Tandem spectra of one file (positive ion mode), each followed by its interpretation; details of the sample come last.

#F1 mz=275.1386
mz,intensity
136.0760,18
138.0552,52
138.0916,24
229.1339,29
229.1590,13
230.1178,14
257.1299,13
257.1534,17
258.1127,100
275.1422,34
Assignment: Composition C15H19N2O3+; not identified further. Another ion of the same compound would help confirm this. Confidence 0.92. tR 15.8 min.
Peaks: 136.0760: C8H10NO+; 138.0552: C7H8NO2+; 138.0916: C8H12NO+; 229.1339: C14H17N2O+ (CH2O2 lost); 230.1178: C14H16NO2+ (CH3NO lost); 257.1299: C15H17N2O2+ (H2O lost); 258.1127: C15H16NO3+ (NH3 lost); 275.1422: C15H19N2O3+ precursor

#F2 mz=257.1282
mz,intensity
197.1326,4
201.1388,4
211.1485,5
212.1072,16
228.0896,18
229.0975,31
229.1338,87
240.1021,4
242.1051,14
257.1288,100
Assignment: Composition C15H17N2O2+; not identified further. Confidence 1.00. tR 15.8 min.
Peaks: 201.1388: C13H17N2+ (C2O2 lost); 212.1072: C14H14NO+ (CH3NO lost); 228.0896: C13H12N2O2+•; 229.0975: C13H13N2O2+ (C2H4 lost); 229.1338: C14H17N2O+ (CO lost); 240.1021: C15H14NO2+ (NH3 lost); 242.1051: C14H14N2O2+•; 257.1288: C15H17N2O2+ precursor

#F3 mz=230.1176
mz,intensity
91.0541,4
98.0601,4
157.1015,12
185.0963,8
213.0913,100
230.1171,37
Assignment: Composition C14H16NO2+; not identified further. Confidence 0.99. tR 16.0 min.
Peaks: 98.0601: C5H8NO+; 157.1015: C12H13+ (C2H3NO2 lost); 185.0963: C13H13O+ (CH3NO lost); 213.0913: C14H13O2+ (NH3 lost); 230.1171: C14H16NO2+ precursor

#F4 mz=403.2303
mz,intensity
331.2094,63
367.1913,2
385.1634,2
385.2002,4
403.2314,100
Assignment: Ion C18H36NaO8+, likely [M+Na]+ of C18H36O8; structure open. Class: Carboxylic acids and derivatives. Confidence 0.92. tR 16.1 min.
Chance of each structure for C18H36O8 [M+Na]+: CCC(C)COCCOCCOCCOCCOCCOCCC(=O)O: 27%; CCCCCOCCOCCOCCOCCOCCOCCC(=O)O: 22%; CC(O)COC(C)COC(C)COC(C)COC(C)COCCC(=O)O: 5%; none of these: 46%
Peaks: 331.2094: C15H32NaO6+ (C3H4O2 lost); 403.2314: C18H36NaO8+ precursor

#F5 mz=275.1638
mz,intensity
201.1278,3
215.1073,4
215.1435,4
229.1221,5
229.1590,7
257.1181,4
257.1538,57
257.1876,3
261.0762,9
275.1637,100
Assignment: Composition C17H23O3+; not identified further. Confidence 0.99. tR 16.1 min.
Peaks: 201.1278: C14H17O+ (C3H6O2 lost); 215.1073: C14H15O2+ (C3H8O lost); 215.1435: C15H19O+ (C2H4O2 lost); 229.1221: C15H17O2+ (C2H6O lost); 229.1590: C16H21O+ (CH2O2 lost); 257.1538: C17H21O2+ (H2O lost); 275.1637: C17H23O3+ precursor

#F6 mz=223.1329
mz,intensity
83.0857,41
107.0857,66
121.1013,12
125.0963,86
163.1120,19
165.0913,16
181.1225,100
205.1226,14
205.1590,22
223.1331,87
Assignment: Composition C13H19O3+; not identified further. Confidence 1.00. tR 16.2 min.
Peaks: 83.0857: C6H11+; 107.0857: C8H11+; 121.1013: C9H13+; 125.0963: C8H13O+ (C5H6O2 lost); 163.1120: C11H15O+ (C2H4O2 lost); 165.0913: C10H13O2+ (C3H6O lost); 181.1225: C11H17O2+ (C2H2O lost); 205.1226: C13H17O2+ (H2O lost); 223.1331: C13H19O3+ precursor

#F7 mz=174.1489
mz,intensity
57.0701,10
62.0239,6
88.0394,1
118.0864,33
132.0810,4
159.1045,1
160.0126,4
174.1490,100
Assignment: Ion C9H20NO2+, likely [M+H]+ of C9H19NO2; structure open. Confidence 0.95. tR 16.3 min.
Peaks: 57.0701: C4H9+; 62.0239: CH4NO2+; 118.0864: C5H12NO2+ (C4H8 lost); 174.1490: C9H20NO2+ precursor

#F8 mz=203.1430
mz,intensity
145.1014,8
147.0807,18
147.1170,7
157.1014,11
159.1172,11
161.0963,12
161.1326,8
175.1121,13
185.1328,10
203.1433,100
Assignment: Composition C14H19O+; not identified further. Confidence 1.00. tR 16.4 min.
Peaks: 145.1014: C11H13+ (C3H6O lost); 147.0807: C10H11O+ (C4H8 lost); 147.1170: C11H15+ (C3H4O lost); 157.1014: C12H13+ (C2H6O lost); 159.1172: C12H15+ (C2H4O lost); 161.0963: C11H13O+ (C3H6 lost); 161.1326: C12H17+ (C2H2O lost); 175.1121: C12H15O+ (C2H4 lost); 185.1328: C14H17+ (H2O lost); 203.1433: C14H19O+ precursor

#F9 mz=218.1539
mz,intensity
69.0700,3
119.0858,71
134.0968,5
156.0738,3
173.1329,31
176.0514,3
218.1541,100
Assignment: Composition C14H20NO+; not identified further. Class: Benzene and substituted derivatives. Confidence 0.99. tR 16.4 min.
Peaks: 119.0858: C9H11+ (C5H9NO lost); 134.0968: C9H12N+ (C5H8O lost); 173.1329: C13H17+ (CH3NO lost); 218.1541: C14H20NO+ precursor

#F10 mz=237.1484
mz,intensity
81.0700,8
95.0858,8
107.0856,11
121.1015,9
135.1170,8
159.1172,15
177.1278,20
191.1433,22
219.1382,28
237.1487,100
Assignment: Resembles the [M+H]+ spectrum of parthenolide (C=C1C(=O)OC2C1CCC(C)=CCCC1(C)OC21, m/z 249.1485); the precursor differs by -C. So [M+H]+ of C14H20O3. The formula is firmer than the structure. tR 16.4 min.
Peaks: 81.0700: C6H9+; 95.0858: C7H11+; 107.0856: C8H11+; 121.1015: C9H13+; 135.1170: C10H15+; 159.1172: C12H15+ (C2H6O3 lost); 177.1278: C12H17O+ (C2H4O2 lost); 191.1433: C13H19O+ (CH2O2 lost); 219.1382: C14H19O2+ (H2O lost); 237.1487: C14H21O3+ precursor

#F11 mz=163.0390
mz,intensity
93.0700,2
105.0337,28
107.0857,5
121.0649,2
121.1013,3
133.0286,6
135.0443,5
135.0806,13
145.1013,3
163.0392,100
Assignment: Composition C9H7O3+; not identified further. Confidence 0.99. tR 16.5 min.
Peaks: 105.0337: C7H5O+ (C2H2O2 lost); 133.0286: C8H5O2+ (CH2O lost); 135.0443: C8H7O2+ (CO lost); 163.0392: C9H7O3+ precursor

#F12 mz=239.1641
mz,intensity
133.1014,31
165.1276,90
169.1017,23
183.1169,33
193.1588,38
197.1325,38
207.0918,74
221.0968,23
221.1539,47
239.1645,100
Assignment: Composition C14H23O3+; not identified further. Confidence 0.98. tR 16.6 min.
Peaks: 133.1014: C10H13+; 165.1276: C11H17O+ (C3H6O2 lost); 169.1017: C13H13+ (CH10O3 lost); 193.1588: C13H21O+ (CH2O2 lost); 221.1539: C14H21O2+ (H2O lost); 239.1645: C14H23O3+ precursor

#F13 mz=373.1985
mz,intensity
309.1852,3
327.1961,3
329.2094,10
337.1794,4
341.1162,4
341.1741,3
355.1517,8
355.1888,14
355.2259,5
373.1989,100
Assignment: Composition C20H30NaO5+; not identified further. Confidence 0.95. tR 16.6 min.
Peaks: 329.2094: C19H30NaO3+ (CO2 lost); 341.1741: C19H26NaO4+ (CH4O lost); 355.1888: C20H28NaO4+ (H2O lost); 373.1989: C20H30NaO5+ precursor

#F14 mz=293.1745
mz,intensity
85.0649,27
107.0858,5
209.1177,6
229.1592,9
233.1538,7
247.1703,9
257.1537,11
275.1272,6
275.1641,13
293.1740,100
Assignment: Composition C17H25O4+; not identified further. Confidence 1.00. tR 16.7 min.
Peaks: 85.0649: C5H9O+; 107.0858: C8H11+; 209.1177: C12H17O3+ (C5H8O lost); 229.1592: C16H21O+ (CH2O2 + H2O lost); 233.1538: C15H21O2+ (C2H4O2 lost); 247.1703: C16H23O2+ (CH2O2 lost); 257.1537: C17H21O2+ (2 H2O lost); 275.1641: C17H23O3+ (H2O lost); 293.1740: C17H25O4+ precursor

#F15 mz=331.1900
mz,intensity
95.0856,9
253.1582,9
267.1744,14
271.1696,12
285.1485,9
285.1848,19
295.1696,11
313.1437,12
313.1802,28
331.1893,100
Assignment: Composition C20H27O4+; not identified further. Confidence 1.00. tR 16.8 min.
Peaks: 95.0856: C7H11+; 253.1582: C18H21O+ (C2H6O3 lost); 267.1744: C19H23O+ (CH2O2 + H2O lost); 271.1696: C18H23O2+ (C2H4O2 lost); 285.1485: C18H21O3+ (C2H6O lost); 285.1848: C19H25O2+ (CH2O2 lost); 295.1696: C20H23O2+ (2 H2O lost); 313.1802: C20H25O3+ (H2O lost); 331.1893: C20H27O4+ precursor

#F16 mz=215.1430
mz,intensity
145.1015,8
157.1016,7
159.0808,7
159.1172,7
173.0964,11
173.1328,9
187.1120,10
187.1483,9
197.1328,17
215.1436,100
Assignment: Composition C15H19O+; not identified further. Confidence 1.00. tR 16.8 min.
Peaks: 145.1015: C11H13+ (C4H6O lost); 157.1016: C12H13+ (C3H6O lost); 159.0808: C11H11O+ (C4H8 lost); 159.1172: C12H15+ (C3H4O lost); 173.0964: C12H13O+ (C3H6 lost); 173.1328: C13H17+ (C2H2O lost); 187.1120: C13H15O+ (C2H4 lost); 187.1483: C14H19+ (CO lost); 197.1328: C15H17+ (H2O lost); 215.1436: C15H19O+ precursor

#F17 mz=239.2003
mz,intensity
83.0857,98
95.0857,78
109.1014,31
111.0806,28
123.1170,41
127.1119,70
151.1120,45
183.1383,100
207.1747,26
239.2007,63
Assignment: Best ion formula, uncertain: C15H27O2+. Confidence 0.81. tR 16.8 min.
Peaks: 83.0857: C6H11+; 95.0857: C7H11+; 109.1014: C8H13+; 111.0806: C7H11O+; 123.1170: C9H15+; 127.1119: C8H15O+; 151.1120: C10H15O+ (C5H12O lost); 183.1383: C11H19O2+ (C4H8 lost); 207.1747: C14H23O+ (CH4O lost); 239.2007: C15H27O2+ precursor

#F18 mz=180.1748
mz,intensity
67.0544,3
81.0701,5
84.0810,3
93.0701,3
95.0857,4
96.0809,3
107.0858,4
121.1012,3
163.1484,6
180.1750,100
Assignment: Composition C12H22N+; not identified further. Possibly formed in the source. Confidence 1.00. tR 17.0 min.
Peaks: 67.0544: C5H7+; 81.0701: C6H9+ (C6H13N lost); 84.0810: C5H10N+ (C7H12 lost); 93.0701: C7H9+ (C5H13N lost); 95.0857: C7H11+ (C5H11N lost); 96.0809: C6H10N+ (C6H12 lost); 107.0858: C8H11+ (C4H11N lost); 121.1012: C9H13+ (C3H9N lost); 163.1484: C12H19+ (NH3 lost); 180.1750: C12H22N+ precursor

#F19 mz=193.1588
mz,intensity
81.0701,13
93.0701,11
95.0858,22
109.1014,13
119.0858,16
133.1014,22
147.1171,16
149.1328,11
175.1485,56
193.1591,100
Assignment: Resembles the [M+H-2H2O]+ spectrum of 12-Hydroxy lauric acid (O=C(O)CCCCCCCCCCCO, m/z 181.1587); the precursor differs by +C. Ion formula C13H21O+. The scaffold is a hypothesis. tR 17.0 min.
Peaks: 81.0701: C6H9+; 93.0701: C7H9+; 95.0858: C7H11+ (C6H10O lost); 109.1014: C8H13+ (C5H8O lost); 119.0858: C9H11+ (C4H10O lost); 133.1014: C10H13+ (C3H8O lost); 147.1171: C11H15+ (C2H6O lost); 149.1328: C11H17+ (C2H4O lost); 175.1485: C13H19+ (H2O lost); 193.1591: C13H21O+ precursor

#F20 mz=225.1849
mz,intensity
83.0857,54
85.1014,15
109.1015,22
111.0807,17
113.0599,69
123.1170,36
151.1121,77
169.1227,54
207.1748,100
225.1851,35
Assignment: Ion C14H25O2+, likely [M+H]+ of C14H24O2; structure open. Confidence 0.75. tR 17.1 min.
Peaks: 83.0857: C6H11+; 85.1014: C6H13+; 109.1015: C8H13+; 111.0807: C7H11O+; 113.0599: C6H9O2+; 123.1170: C9H15+; 151.1121: C10H15O+ (C4H10O lost); 169.1227: C10H17O2+ (C4H8 lost); 207.1748: C14H23O+ (H2O lost); 225.1851: C14H25O2+ precursor

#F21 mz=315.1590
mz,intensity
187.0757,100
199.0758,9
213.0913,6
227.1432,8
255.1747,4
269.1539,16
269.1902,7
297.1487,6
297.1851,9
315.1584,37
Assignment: Composition C19H23O4+; not identified further. Confidence 1.00. tR 17.1 min.
Peaks: 187.0757: C12H11O2+; 199.0758: C13H11O2+; 213.0913: C14H13O2+; 227.1432: C16H19O+ (C3H4O3 lost); 269.1539: C18H21O2+ (CH2O2 lost); 297.1487: C19H21O3+ (H2O lost); 315.1584: C19H23O4+ precursor

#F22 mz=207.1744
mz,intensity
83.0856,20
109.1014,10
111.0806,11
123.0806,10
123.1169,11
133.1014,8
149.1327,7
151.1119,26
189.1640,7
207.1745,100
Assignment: Composition C14H23O+; not identified further. Confidence 1.00. May be an in-source fragment of F20. tR 17.2 min.
Peaks: 83.0856: C6H11+; 109.1014: C8H13+ (C6H10O lost); 111.0806: C7H11O+ (C7H12 lost); 123.0806: C8H11O+ (C6H12 lost); 123.1169: C9H15+ (C5H8O lost); 133.1014: C10H13+ (C4H10O lost); 149.1327: C11H17+ (C3H6O lost); 151.1119: C10H15O+ (C4H8 lost); 189.1640: C14H21+ (H2O lost); 207.1745: C14H23O+ precursor

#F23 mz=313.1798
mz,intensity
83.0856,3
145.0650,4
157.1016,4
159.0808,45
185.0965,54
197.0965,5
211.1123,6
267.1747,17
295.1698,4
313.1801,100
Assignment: Composition C20H25O3+; not identified further. Class: Prenol lipids. Confidence 1.00. tR 17.3 min.
Peaks: 83.0856: C6H11+; 145.0650: C10H9O+; 157.1016: C12H13+; 159.0808: C11H11O+; 185.0965: C13H13O+; 197.0965: C14H13O+; 211.1123: C15H15O+; 267.1747: C19H23O+ (CH2O2 lost); 295.1698: C20H23O2+ (H2O lost); 313.1801: C20H25O3+ precursor

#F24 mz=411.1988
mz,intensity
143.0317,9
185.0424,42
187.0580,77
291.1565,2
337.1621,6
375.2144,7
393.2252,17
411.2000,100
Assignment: Ion C19H32NaO8+, likely [M+Na]+ of C19H32O8; structure open. Confidence 0.95. tR 17.5 min.
Peaks: 143.0317: C4H8NaO4+; 185.0424: C6H10NaO5+; 187.0580: C6H12NaO5+; 337.1621: C16H26NaO6+ (C3H6O2 lost); 411.2000: C19H32NaO8+ precursor

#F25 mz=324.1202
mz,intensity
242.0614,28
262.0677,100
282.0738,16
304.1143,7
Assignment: Neutral formula C17H16F3NO2 ([M+H]+); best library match Flutolanil, SMILES CC(C)Oc1cccc(NC(=O)c2ccccc2C(F)(F)F)c1. tR 17.5 min.
Peaks: 262.0677: C14H10F2NO2+ (C3H7F lost); 282.0738: C14H11F3NO2+ (C3H6 lost); 304.1143: C17H16F2NO2+ (HF lost)

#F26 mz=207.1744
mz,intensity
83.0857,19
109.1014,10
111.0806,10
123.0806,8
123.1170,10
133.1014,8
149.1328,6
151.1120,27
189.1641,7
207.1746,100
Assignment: Composition C14H23O+; not identified further. Confidence 1.00. tR 17.5 min.
Peaks: 83.0857: C6H11+; 109.1014: C8H13+ (C6H10O lost); 111.0806: C7H11O+ (C7H12 lost); 123.0806: C8H11O+ (C6H12 lost); 123.1170: C9H15+ (C5H8O lost); 133.1014: C10H13+ (C4H10O lost); 149.1328: C11H17+ (C3H6O lost); 151.1120: C10H15O+ (C4H8 lost); 189.1641: C14H21+ (H2O lost); 207.1746: C14H23O+ precursor

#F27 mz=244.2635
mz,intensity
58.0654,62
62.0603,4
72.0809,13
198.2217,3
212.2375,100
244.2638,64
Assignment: Composition C15H34NO+; not identified further. Confidence 0.99. tR 17.6 min.
Peaks: 58.0654: C3H8N+; 72.0809: C4H10N+; 212.2375: C14H30N+ (CH4O lost); 244.2638: C15H34NO+ precursor

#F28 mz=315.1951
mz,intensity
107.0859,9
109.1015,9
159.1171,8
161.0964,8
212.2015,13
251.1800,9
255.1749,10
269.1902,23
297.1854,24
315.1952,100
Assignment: Composition C20H27O3+; not identified further. Confidence 1.00. tR 17.7 min.
Peaks: 107.0859: C8H11+; 109.1015: C8H13+; 159.1171: C12H15+; 161.0964: C11H13O+; 251.1800: C19H23+ (CH2O2 + H2O lost); 255.1749: C18H23O+ (C2H4O2 lost); 269.1902: C19H25O+ (CH2O2 lost); 297.1854: C20H25O2+ (H2O lost); 315.1952: C20H27O3+ precursor

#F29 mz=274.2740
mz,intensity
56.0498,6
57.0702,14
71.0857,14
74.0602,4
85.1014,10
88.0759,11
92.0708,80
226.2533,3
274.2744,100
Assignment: Ion C16H36NO2+, likely [M+H]+ of C16H35NO2; structure open. Confidence 0.76. tR 17.8 min.
Peaks: 56.0498: C3H6N+; 57.0702: C4H9+; 71.0857: C5H11+; 74.0602: C3H8NO+; 85.1014: C6H13+; 88.0759: C4H10NO+; 92.0708: C3H10NO2+; 274.2744: C16H36NO2+ precursor

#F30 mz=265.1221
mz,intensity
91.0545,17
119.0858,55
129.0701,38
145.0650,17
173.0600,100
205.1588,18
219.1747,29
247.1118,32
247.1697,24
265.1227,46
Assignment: Composition C18H17O2+; not identified further. Confidence 1.00. tR 18.1 min.
Peaks: 91.0545: C7H7+; 119.0858: C9H11+; 129.0701: C10H9+; 145.0650: C10H9O+; 173.0600: C11H9O2+ (C7H8 lost); 247.1118: C18H15O+ (H2O lost); 265.1227: C18H17O2+ precursor

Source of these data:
MS platform: Q Exactive HF
Method: LC-HRMS Q Exactive HF, positive mode
Extract: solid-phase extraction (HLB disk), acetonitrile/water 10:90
Setting: river, Luxembourg monitoring
Material: river surface water
Project: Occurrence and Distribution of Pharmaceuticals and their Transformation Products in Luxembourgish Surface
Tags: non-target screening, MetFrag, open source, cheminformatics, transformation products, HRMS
